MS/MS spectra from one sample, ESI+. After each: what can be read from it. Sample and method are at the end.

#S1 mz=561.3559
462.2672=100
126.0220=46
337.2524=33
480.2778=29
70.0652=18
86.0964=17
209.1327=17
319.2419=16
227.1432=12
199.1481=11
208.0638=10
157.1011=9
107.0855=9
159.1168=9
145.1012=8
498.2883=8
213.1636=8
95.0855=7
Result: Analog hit: Taurocholic acid | CC(CCC(=O)NCCS(=O)(=O)O)C1CCC2C3C(O)CC4CC(O)CCC4(C)C3CC(O)C12C | [M+NH4]+ | delta +28.0313 | +C2H4. Ion C28H53N2O7S+, neutral C28H49NO7S. The link is tentative. It comes off at 2.5 min.

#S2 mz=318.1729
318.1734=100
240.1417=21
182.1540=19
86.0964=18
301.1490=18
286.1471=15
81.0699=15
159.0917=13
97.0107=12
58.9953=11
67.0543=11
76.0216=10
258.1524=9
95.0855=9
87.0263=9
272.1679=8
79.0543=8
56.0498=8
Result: Tentative composition C15H28NO4S+. It comes off at 2.6 min.

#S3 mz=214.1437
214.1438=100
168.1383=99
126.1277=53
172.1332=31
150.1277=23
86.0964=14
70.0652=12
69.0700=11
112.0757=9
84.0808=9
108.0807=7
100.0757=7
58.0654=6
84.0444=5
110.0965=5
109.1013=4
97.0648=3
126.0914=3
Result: Likely formula C11H19NO3 ([M+H]+, ion C11H20NO3+). It comes off at 2.6 min.
Ranked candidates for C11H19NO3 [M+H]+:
- 0.30 4-methyl-2-[[(Z)-4-oxopent-2-en-2-yl]amino]pentanoic acid, CC(=O)C=C(C)NC(CC(C)C)C(=O)O
- 0.03 CCC(C)C(NC(C)=CC(C)=O)C(=O)O (in silico)
- 0.67 none of these

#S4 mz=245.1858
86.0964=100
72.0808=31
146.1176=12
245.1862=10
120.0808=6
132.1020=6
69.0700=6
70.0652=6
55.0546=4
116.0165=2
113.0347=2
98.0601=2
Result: Likely formula C12H24N2O3 ([M+H]+, ion C12H25N2O3+). It comes off at 2.6 min.

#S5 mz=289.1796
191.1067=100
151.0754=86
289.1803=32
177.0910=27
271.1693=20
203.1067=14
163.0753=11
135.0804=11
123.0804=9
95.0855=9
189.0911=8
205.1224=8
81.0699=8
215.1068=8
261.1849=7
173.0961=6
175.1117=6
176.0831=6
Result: The ion is C18H25O3+. It comes off at 2.6 min.

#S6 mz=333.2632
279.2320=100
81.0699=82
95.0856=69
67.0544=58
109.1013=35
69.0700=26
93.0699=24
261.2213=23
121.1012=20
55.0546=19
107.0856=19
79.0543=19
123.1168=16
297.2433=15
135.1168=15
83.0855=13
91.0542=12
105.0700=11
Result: Likely formula C18H36O5 ([M+H]+, ion C18H37O5+). Class: Fatty Acyls. It comes off at 2.6 min.
Ranked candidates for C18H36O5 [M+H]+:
- 0.05 CCCCCC(O)C(O)CC(O)CCCCCCCCC(=O)O (in silico)
- 0.04 9,10,13-trihydroxystearic acid, CCCCCC(O)CCC(O)C(O)CCCCCCCC(=O)O
- 0.03 9,12,13-trihydroxyoctadecanoic acid, CCCCCC(O)C(O)CCC(O)CCCCCCCC(=O)O (in silico)
- 0.88 none of these

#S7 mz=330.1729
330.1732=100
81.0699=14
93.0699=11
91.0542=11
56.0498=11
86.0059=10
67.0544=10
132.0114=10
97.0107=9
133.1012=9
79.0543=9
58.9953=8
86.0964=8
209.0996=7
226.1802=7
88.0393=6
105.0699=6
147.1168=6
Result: The ion is C16H28NO4S+. Class: Carboxylic acids and derivatives. It comes off at 2.6 min.

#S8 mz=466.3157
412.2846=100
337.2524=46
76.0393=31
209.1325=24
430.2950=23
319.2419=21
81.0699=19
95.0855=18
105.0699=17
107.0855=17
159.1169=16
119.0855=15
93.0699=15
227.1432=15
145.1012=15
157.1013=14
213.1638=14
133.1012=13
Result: glycocholic acid, C26H43NO6, [M+H]+, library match (level 2). SMILES CC(CCC(=O)NCC(=O)O)C1CCC2C3C(O)CC4CC(O)CCC4(C)C3CC(O)C12C. It comes off at 2.6 min.

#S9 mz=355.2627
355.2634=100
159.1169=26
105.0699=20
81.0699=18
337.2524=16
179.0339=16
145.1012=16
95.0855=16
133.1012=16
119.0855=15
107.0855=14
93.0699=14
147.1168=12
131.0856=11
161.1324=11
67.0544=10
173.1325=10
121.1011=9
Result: The ion is C24H35O2+. Class: Steroids and steroid derivatives. It comes off at 2.6 min.

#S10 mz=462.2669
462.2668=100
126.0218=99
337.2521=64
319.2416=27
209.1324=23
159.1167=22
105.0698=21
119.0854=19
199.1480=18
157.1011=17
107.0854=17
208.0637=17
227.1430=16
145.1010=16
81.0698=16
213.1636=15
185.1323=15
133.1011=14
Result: Level 3: related to the [M+H-2H2O]+ ion of Taurocholic acid, CC(CCC(=O)NCCS(=O)(=O)O)C1CCC2C3C(O)CC4CC(O)CCC4(C)C3CC(O)C12C, with -H2O (-18.0106 Da). Ion formula C26H40NO4S+. It comes off at 2.6 min.

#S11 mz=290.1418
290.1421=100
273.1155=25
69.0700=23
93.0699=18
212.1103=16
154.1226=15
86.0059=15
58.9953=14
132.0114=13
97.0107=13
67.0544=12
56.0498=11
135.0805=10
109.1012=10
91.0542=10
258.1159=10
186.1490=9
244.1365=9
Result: Likely formula C13H23NO4S ([M+H]+, ion C13H24NO4S+). Class: Carboxylic acids and derivatives. It comes off at 2.7 min.
Ranked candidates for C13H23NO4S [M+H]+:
- 0.19 COC(=O)CCCCCCCC1NC(C(=O)O)CS1 (in silico)
- 0.81 none of these

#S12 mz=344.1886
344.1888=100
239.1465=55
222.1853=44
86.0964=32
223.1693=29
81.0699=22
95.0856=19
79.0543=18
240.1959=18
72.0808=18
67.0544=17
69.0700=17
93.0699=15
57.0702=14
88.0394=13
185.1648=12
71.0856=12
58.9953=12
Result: Likely formula C17H29NO4S ([M+H]+, ion C17H30NO4S+). It comes off at 2.7 min.

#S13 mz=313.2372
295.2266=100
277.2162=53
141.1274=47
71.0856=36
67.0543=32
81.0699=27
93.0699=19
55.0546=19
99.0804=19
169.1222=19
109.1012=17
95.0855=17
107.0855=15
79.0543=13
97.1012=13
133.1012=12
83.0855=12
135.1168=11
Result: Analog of FA 18:3;O; mass difference +18.0106, +H2O. Ion formula C18H33O4+. The scaffold is a hypothesis. It comes off at 2.7 min.

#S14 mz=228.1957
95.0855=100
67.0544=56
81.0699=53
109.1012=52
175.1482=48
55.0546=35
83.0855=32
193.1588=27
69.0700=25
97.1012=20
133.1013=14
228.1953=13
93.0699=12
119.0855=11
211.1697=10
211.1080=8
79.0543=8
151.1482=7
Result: Tentative composition C13H26NO2+. Class: Fatty Acyls. It comes off at 2.7 min.

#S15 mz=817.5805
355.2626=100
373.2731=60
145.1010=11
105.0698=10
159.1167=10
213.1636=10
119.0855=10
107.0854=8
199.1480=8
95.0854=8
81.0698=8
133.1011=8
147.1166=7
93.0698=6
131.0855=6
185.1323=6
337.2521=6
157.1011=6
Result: The ion is C48H81O10+. It comes off at 2.7 min.
Ranked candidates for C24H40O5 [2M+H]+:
- 0.30 cholic acid, CC(CCC(=O)O)C1CCC2C3C(O)CC4CC(O)CCC4(C)C3CC(O)C12C
- 0.70 none of these

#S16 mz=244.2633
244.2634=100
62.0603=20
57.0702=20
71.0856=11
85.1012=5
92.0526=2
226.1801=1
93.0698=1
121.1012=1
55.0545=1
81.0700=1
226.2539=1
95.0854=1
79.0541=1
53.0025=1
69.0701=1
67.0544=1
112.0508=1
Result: Likely formula C15H33NO ([M+H]+, ion C15H34NO+). It comes off at 2.7 min.
Ranked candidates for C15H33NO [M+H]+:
- 0.16 2-(tridecan-2-ylamino)ethanol, CCCCCCCCCCCC(C)NCCO
- 0.84 none of these

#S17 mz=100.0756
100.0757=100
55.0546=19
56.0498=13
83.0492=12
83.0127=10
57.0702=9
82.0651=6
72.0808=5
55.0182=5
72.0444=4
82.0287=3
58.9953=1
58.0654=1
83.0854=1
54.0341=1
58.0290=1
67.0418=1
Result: The ion is C5H10NO+. It comes off at 2.7 min.

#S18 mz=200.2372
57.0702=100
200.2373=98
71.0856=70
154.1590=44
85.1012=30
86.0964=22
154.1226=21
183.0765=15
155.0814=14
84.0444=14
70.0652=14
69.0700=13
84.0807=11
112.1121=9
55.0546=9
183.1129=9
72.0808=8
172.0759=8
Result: The ion is C13H30N+. It comes off at 2.7 min.

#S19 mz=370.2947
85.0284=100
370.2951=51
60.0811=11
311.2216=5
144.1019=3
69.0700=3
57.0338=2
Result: Lipid: CAR 14:1 (C21H39NO4, [M+H]+). It comes off at 2.8 min.

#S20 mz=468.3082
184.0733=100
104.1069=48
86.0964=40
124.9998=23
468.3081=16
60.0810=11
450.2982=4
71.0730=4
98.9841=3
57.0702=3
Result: Level 3: LPC 14:0 | C22H46NO7P | [M+H]+. It comes off at 2.8 min.

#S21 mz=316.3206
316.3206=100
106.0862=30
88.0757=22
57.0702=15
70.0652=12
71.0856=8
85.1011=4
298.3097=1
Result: The ion is C19H42NO2+. It comes off at 2.8 min.

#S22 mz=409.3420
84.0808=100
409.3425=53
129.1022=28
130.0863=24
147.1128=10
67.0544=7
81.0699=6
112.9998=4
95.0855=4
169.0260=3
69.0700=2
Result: Likely formula C24H44N2O3 ([M+H]+, ion C24H45N2O3+). Class: Carboxylic acids and derivatives. It comes off at 2.8 min.

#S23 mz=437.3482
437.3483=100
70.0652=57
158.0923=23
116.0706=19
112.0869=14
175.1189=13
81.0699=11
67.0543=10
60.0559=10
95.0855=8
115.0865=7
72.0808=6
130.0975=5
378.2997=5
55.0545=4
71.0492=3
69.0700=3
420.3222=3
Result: Likely formula C24H44N4O3 ([M+H]+, ion C24H45N4O3+). It comes off at 2.8 min.

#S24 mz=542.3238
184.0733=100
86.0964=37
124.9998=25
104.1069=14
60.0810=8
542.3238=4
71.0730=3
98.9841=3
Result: The ion is C26H50NNaO7P+. Another ion of the same compound would help confirm this. It comes off at 2.8 min.

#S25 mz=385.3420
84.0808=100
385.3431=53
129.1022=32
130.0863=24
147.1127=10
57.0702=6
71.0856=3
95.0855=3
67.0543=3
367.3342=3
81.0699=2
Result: Neutral formula C22H44N2O3 ([M+H]+); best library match Lys-C16:0, SMILES CCCCCCCCCCCCCCCC(=O)NC(CCCCN)C(=O)O. Could also be CCCCCCCCCCCCCCCC(=O)NCCCCC(N)C(=O)O. It comes off at 2.8 min.

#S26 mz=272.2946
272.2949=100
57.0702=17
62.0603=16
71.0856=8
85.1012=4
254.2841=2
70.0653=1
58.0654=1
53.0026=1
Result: Likely formula C17H37NO ([M+H]+, ion C17H38NO+). It comes off at 2.8 min.
Ranked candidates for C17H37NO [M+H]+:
- 0.12 CCCCCCCCCCCCCC(C)NCCO (in silico)
- 0.10 2-pentadecoxyethanamine, CCCCCCCCCCCCCCCOCCN
- 0.78 none of these

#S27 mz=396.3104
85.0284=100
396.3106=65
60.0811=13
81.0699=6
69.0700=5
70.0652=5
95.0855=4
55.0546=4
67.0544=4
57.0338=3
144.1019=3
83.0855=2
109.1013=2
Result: Fragments are those of a acylcarnitine. Mass fits CAR 16:2, C23H41NO4, as [M+H]+. It comes off at 2.8 min.

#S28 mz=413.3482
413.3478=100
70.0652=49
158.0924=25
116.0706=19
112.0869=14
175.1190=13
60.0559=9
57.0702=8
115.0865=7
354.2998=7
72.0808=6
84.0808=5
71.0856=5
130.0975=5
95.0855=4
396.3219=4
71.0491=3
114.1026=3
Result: C16:0 N-Acyl Arginine, C22H44N4O3, [M+H]+, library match (level 2). SMILES CCCCCCCCCCCCCCCC(=O)NC(CCCN=C(N)N)C(=O)O Chain isomers are possible. It comes off at 2.8 min.

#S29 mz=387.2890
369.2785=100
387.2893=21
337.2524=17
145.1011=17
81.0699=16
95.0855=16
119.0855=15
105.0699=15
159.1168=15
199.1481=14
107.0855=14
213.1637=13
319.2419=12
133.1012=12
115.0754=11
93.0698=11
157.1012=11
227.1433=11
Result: The ion is C25H39O3+. It comes off at 2.9 min.

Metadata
Organism: Mus musculus
MS platform: Q Exactive
Method: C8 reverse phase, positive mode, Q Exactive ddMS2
Distance from anus: 50 cm
Health: healthy
Setting: duodenum
Time: 89 days post infection
Material: small intestine tissue
Treatment: uninfected control
Dataset: Mice GIMap Small-Intestine Positive
